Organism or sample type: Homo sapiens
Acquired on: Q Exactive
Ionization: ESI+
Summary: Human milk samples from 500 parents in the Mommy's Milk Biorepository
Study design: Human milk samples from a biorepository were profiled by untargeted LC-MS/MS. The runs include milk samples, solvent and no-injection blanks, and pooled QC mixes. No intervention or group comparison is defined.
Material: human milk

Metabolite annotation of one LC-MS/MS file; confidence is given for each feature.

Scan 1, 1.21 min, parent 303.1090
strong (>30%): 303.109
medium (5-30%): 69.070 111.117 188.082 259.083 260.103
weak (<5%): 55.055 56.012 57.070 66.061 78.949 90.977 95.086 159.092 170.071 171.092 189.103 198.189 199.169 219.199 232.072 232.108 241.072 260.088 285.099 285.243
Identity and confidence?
C14H15N4O4+; most likely C14H14N4O4 as [M+H]+. No structure assigned. Class: Pteridines and derivatives. (p = 0.94).
Peak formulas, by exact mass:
55.055 C4H7+
57.070 C4H9+
69.070 C5H9+
95.086 C7H11+
159.092 C10H11N2+
170.071 C10H8N3+
171.092 C11H11N2+
188.082 C10H10N3O+
189.103 C11H13N2O+
232.072 C11H10N3O3+ (C3H5NO lost)
232.108 C12H14N3O2+ (C2HNO2 lost)
241.072 C12H9N4O2+ (C2H6O2 lost)
259.083 C12H11N4O3+ (C2H4O lost)
260.103 C13H14N3O3+ (HNCO lost)
285.099 C14H13N4O3+ (H2O lost)
303.109 precursor

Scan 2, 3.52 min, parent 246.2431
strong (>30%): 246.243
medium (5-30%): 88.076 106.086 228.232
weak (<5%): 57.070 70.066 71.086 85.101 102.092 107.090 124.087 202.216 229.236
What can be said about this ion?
The ion is C14H32NO2+. (p = 1.00).
Peak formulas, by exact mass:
57.070 C4H9+
71.086 C5H11+
85.101 C6H13+
202.216 C12H28NO+ (C2H4O lost)
228.232 C14H30NO+ (H2O lost)
246.243 precursor

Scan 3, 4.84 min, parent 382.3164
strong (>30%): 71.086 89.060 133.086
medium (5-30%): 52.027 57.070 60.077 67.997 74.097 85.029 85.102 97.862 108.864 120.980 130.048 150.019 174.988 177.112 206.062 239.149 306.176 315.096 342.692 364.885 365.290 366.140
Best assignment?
C19H44NO6+; most likely C19H40O6 as [M+NH4]+. No structure assigned. (p = 0.92).
Peak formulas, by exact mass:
57.070 C4H9+
71.086 C5H11+
85.029 C4H5O2+
85.102 C6H13+
89.060 C4H9O2+
133.086 C6H13O3+
177.112 C8H17O4+
239.149 C10H23O6+
365.290 C19H41O6+ (NH3 lost)
Ranked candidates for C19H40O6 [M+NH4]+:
3,6,9,12,15-Pentaoxatetracosan-1-ol, CCCCCCCCCOCCOCCOCCOCCOCCO 0.51
CCC(C)CCCCCOCCOCCOCCOCCOCCO 0.05
CC(C)CCCCCCOCCOCCOCCOCCOCCO 0.04
CCCCCC(C)CCOCCOCCOCCOCCOCCO 0.04
CCCCCCC(C)COCCOCCOCCOCCOCCO 0.03
not listed 0.33

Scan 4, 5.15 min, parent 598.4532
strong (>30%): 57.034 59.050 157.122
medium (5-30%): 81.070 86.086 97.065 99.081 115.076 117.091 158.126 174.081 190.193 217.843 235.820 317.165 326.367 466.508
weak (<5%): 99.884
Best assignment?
C30H64NO10+; most likely C30H60O10 as [M+NH4]+. No structure assigned. (p = 0.93).
Peak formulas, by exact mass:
57.034 C3H5O+
59.050 C3H7O+
81.070 C6H9+
97.065 C6H9O+
99.081 C6H11O+
115.076 C6H11O2+
117.091 C6H13O2+
157.122 C9H17O2+
Ranked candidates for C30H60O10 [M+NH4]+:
C=CCOCC(C)OCC(C)OCC(C)OCC(C)OCC(C)OCC(C)OCC(C)OCC(C)OCC(C)O (in silico) 0.18
C=CCOC(C)COC(C)COC(C)COC(C)COC(C)COC(C)COC(C)COC(C)COC(C)CO (in silico) 0.05
not listed 0.77

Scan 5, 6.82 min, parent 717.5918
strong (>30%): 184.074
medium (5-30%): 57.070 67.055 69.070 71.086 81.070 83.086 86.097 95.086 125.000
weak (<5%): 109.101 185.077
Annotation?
Fragments are those of a sphingomyelin. Mass fits SM 35:1;O2, C40H81N2O6P, as [M+H]+. Sum composition; the individual chains are not resolved.
Peak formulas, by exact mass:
57.070 C4H9+
67.055 C5H7+
69.070 C5H9+
71.086 C5H11+
81.070 C6H9+
83.086 C6H11+
86.097 C5H12N+
95.086 C7H11+
109.101 C8H13+
125.000 C2H6O4P+
184.074 C5H15NO4P+

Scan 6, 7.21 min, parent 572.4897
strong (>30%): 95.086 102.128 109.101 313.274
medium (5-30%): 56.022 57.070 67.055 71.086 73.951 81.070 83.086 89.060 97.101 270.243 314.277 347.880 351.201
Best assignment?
The ion is C33H66NO6+. (p = 0.95).
Peak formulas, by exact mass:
57.070 C4H9+
67.055 C5H7+
71.086 C5H11+
81.070 C6H9+
83.086 C6H11+
95.086 C7H11+
97.101 C7H13+
109.101 C8H13+
270.243 C16H32NO2+
313.274 C19H37O3+
